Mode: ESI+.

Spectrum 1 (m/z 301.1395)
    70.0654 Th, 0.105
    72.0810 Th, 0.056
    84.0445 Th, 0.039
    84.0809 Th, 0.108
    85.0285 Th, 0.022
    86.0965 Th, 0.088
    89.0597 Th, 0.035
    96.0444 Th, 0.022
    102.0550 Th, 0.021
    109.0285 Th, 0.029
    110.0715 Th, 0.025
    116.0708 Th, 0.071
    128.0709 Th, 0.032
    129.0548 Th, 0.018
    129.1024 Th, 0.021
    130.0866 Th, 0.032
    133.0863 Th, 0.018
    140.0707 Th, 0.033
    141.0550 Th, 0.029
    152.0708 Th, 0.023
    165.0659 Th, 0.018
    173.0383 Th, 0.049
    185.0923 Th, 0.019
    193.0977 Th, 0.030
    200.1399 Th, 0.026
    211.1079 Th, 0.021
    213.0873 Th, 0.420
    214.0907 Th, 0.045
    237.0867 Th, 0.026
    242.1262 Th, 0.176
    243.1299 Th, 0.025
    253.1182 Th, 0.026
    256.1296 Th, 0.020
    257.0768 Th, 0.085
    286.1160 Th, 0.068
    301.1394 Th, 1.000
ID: Fragment formulas: 213.0873 C9H13N2O4+, 84.0809 C5H10N+. Ion C13H21N2O6+, likely [M+H]+ of C13H20N2O6; structure open. Class: Carboxylic acids and derivatives. Eluted at 0.5 min.

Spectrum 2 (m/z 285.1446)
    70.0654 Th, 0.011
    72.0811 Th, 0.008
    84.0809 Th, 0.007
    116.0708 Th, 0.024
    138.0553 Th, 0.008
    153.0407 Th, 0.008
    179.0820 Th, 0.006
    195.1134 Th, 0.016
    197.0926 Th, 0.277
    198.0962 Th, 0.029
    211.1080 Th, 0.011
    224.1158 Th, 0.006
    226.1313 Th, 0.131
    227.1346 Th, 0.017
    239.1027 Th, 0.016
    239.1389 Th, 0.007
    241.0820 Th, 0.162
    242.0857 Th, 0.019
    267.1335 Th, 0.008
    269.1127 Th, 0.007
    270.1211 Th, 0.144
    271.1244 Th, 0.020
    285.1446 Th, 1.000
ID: Assigned ions: 241.0820 C10H13N2O5+, 197.0926 C9H13N2O3+. C13H20N2O5, seen as [M+H]+. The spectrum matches Palythene, CC=CNC1=C(OC)C(=NCC(=O)O)CC(O)(CO)C1 (MSI level 2). The spectrum does not separate it from CCC=NC1=C(OC)C(=NCC(=O)O)CC(O)(CO)C1. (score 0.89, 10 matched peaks). Eluted at 0.5 min.

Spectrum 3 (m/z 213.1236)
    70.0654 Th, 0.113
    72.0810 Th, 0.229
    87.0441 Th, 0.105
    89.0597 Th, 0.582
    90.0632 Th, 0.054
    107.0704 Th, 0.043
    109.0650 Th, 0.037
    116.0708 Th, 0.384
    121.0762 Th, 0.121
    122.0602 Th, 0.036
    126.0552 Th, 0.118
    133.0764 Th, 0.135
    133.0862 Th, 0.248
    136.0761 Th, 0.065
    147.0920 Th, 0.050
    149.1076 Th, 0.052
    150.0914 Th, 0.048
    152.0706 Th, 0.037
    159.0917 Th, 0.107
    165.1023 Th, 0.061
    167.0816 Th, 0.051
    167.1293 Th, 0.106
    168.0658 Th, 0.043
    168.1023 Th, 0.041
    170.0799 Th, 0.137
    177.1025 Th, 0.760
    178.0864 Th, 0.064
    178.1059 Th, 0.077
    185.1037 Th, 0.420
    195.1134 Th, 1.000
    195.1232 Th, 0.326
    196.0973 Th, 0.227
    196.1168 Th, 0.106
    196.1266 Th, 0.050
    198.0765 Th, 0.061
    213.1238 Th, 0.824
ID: Ion C10H17N2O3+, likely [M+H]+ of C10H16N2O3; structure open. Eluted at 0.5 min.
Structure candidates for C10H16N2O3 [M+H]+, most likely first: 16% OCCc1cnc(CCO)c(CCO)n1 (in silico) | 84% other

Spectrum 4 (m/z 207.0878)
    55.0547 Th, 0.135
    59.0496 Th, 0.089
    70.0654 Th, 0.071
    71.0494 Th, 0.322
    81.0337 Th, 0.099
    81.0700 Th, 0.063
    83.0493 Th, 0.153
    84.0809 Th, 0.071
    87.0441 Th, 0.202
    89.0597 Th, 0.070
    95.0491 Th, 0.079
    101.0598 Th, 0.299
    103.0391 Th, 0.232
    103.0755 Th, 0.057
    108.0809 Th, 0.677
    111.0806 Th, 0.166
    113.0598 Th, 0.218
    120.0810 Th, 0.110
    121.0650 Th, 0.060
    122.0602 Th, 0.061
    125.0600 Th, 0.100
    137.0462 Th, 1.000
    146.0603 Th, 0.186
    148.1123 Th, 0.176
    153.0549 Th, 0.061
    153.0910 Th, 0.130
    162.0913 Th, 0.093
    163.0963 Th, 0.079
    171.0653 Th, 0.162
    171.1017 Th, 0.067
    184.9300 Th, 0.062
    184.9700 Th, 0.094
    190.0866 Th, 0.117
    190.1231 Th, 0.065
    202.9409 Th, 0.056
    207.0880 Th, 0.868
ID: Ion C9H11N4O2+, likely [M+H]+ of C9H10N4O2; structure open. Eluted at 0.6 min.

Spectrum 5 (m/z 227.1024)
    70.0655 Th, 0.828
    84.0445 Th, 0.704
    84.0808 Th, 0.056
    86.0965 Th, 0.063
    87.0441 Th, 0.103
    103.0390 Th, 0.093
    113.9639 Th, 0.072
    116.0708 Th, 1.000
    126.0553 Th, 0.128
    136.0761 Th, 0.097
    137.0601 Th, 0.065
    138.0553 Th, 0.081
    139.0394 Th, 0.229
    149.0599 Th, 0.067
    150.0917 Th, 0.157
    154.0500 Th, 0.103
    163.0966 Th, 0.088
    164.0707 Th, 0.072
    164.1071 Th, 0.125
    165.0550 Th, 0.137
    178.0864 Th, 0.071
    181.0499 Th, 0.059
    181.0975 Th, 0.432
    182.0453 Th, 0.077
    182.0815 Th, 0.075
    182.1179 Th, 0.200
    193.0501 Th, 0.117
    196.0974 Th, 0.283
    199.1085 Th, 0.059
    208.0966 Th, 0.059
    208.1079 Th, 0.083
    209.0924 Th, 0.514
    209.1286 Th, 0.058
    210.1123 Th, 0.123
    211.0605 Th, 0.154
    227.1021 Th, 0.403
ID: Peaks explained: 116.0708 C5H10NO2+, 84.0445 C4H6NO+, 70.0655 C4H8N+. Ion C10H15N2O4+, likely [M+H]+ of C10H14N2O4; structure open. Class: Carboxylic acids and derivatives. Eluted at 0.6 min.

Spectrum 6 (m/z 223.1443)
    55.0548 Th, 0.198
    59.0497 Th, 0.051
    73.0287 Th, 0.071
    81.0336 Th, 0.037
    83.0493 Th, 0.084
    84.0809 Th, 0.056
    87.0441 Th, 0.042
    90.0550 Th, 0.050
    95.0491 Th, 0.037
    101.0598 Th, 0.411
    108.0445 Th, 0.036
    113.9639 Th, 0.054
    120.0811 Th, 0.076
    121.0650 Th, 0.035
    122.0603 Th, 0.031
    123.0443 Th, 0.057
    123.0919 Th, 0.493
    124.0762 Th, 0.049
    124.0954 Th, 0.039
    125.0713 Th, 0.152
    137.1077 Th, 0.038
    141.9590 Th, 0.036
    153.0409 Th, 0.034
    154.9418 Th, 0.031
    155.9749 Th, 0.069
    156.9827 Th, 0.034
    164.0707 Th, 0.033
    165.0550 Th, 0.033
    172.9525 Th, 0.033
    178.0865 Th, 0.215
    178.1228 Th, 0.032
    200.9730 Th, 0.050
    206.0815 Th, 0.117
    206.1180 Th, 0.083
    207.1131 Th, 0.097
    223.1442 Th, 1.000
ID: The ion is C12H19N2O2+. Eluted at 0.6 min.

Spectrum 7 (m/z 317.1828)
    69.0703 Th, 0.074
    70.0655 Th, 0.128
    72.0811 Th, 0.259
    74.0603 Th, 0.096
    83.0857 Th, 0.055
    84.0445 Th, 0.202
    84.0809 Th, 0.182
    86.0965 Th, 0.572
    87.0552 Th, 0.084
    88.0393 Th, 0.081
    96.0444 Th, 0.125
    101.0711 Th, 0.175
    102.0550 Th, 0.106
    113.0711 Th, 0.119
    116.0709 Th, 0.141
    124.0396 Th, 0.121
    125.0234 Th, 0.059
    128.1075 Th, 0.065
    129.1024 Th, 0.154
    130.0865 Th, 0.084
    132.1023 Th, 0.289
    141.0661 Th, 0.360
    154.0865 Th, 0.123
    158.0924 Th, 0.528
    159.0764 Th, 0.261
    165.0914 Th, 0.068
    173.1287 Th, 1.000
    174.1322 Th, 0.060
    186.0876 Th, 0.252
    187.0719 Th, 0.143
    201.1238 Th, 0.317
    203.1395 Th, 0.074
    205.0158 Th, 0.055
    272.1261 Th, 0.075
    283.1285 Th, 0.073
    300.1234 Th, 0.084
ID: Ion C13H25N4O5+, likely [M+H]+ of C13H24N4O5; structure open. Eluted at 0.9 min.
Structure candidates for C13H24N4O5 [M+H]+, most likely first: 6% Asn-Ala-Ile, CCC(C)C(NC(=O)C(C)NC(=O)C(N)CC(N)=O)C(=O)O | 4% Asn-Ala-Leu, CC(C)CC(NC(=O)C(C)NC(=O)C(N)CC(N)=O)C(=O)O | 90% other

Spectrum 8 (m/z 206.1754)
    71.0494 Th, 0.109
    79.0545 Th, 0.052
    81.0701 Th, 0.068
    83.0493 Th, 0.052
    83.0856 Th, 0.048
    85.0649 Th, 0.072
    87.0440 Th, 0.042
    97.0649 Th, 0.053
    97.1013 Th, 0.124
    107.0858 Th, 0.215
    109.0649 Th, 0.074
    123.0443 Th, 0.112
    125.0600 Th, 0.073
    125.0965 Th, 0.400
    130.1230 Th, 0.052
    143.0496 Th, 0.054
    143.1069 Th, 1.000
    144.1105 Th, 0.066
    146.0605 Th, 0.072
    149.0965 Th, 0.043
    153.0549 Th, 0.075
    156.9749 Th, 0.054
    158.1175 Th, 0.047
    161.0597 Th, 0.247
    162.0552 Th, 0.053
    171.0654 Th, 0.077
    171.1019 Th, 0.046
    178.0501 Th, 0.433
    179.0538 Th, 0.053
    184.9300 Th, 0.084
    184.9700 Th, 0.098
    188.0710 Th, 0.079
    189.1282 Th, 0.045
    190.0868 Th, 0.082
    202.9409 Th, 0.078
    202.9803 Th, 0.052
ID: Peaks explained: 143.1069 C8H15O2+, 125.0965 C8H13O+, 107.0858 C8H11+, 97.1013 C7H13+. Ion C10H24NO3+, likely [M+NH4]+ of C10H20O3; structure open. Eluted at 0.9 min.

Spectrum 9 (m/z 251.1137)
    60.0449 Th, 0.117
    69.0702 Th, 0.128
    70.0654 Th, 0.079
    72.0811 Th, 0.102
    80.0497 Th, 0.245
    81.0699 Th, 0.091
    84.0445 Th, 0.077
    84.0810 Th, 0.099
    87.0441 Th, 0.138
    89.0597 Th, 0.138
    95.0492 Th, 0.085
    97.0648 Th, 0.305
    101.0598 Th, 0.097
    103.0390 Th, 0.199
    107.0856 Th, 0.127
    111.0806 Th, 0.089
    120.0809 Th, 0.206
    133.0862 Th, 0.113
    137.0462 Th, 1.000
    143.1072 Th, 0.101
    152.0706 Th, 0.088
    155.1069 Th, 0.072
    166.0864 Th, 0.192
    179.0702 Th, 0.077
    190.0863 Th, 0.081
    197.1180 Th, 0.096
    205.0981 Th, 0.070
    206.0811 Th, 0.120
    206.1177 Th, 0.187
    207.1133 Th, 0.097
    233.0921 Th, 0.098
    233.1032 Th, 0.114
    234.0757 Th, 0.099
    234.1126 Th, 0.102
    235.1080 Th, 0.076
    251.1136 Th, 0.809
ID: Best ion formula, uncertain: C11H15N4O3+. Eluted at 1.0 min.

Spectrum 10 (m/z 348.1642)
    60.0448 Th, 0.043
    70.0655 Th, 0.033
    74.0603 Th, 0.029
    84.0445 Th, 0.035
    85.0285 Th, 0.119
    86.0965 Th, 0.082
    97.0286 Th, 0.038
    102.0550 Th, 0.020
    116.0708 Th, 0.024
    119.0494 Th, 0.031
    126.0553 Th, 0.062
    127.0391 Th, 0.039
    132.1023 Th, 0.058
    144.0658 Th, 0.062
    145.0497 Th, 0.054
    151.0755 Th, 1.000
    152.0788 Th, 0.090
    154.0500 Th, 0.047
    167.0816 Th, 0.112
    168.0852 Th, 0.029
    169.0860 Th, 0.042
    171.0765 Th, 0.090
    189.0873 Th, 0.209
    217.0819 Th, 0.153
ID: Assigned ions: 169.0860 C9H13O3+, 154.0500 C7H8NO3+, 151.0755 C9H11O2+, 145.0497 C6H9O4+, 85.0285 C4H5O2+. Ion C15H26NO8+, likely [M+NH4]+ of C15H22O8; structure open. Eluted at 1.0 min.

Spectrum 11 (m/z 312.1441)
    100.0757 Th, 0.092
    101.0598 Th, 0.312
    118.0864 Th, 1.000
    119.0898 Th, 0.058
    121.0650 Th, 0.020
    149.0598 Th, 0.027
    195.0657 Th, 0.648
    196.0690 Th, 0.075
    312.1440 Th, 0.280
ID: Best ion formula, uncertain: C15H22NO6+. Eluted at 1.1 min.

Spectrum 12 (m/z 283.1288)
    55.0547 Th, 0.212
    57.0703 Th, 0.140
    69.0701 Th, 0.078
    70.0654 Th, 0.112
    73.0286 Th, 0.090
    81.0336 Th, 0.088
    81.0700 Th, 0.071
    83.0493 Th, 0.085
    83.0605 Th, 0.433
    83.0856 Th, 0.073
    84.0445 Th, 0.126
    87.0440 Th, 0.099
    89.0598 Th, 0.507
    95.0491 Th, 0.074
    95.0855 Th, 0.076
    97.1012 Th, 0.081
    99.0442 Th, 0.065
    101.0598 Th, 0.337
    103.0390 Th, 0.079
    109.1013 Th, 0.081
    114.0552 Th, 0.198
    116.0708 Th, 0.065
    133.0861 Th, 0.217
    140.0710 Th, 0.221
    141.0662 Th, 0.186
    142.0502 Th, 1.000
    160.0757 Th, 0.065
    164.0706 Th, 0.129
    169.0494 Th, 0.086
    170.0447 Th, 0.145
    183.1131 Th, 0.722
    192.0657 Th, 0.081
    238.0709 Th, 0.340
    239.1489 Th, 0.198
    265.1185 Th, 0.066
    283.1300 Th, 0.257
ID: Fragment formulas: 183.1131 C9H15N2O2+, 142.0502 C6H8NO3+, 89.0598 C4H9O2+, 83.0605 C4H7N2+. Best ion formula, uncertain: C13H19N2O5+. Eluted at 1.1 min.

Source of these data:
Source: Homo sapiens
Mass spectrometer: Q Exactive
Study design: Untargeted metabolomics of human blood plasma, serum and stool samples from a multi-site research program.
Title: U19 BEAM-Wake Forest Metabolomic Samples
